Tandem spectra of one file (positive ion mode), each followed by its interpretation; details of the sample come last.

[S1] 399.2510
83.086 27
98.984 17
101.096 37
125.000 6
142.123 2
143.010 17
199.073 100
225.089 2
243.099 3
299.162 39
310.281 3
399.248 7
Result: Tri(butoxyethyl)phosphate, C18H39O7P, [M+H]+, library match (level 2). SMILES CCCCOCCOP(=O)(OCCOCCCC)OCCOCCCC. (Organic acids and derivatives / Organic phosphoric acids and derivatives). Retention 10.4 min.

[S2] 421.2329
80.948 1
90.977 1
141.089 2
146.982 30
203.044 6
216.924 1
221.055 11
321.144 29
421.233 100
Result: Likely formula C18H39O7P ([M+Na]+, ion C18H39NaO7P+). Retention 10.5 min.
Possible structures for C18H39O7P [M+Na]+ (probability): Tri(butoxyethyl)phosphate, CCCCOCCOP(=O)(OCCOCCCC)OCCOCCCC (17%); other (83%)

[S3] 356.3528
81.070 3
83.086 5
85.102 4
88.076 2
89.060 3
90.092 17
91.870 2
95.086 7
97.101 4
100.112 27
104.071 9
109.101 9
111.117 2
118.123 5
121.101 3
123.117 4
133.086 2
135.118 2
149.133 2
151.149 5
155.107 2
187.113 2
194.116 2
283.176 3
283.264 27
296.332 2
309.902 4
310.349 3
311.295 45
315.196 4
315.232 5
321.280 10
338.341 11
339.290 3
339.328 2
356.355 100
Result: Composition C22H46NO2+; not identified further. Retention 10.8 min.

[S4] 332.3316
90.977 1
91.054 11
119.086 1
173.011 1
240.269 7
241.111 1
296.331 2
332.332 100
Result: Composition C23H42N+; not identified further. Retention 10.8 min.

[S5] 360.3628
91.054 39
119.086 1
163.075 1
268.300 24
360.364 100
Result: Cetalkonium, CCCCCCCCCCCCCCCC[N+](C)(C)Cc1ccccc1 or a close isomer (C25H46N, [M]+). Likely class: Benzene and substituted derivatives. Retention 10.4 min.
Possible structures for C25H46N [M]+ (probability): Cetalkonium, CCCCCCCCCCCCCCCC[N+](C)(C)Cc1ccccc1 (97%); other (3%)

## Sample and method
Instrument: Q Exactive
Run type: blank
Data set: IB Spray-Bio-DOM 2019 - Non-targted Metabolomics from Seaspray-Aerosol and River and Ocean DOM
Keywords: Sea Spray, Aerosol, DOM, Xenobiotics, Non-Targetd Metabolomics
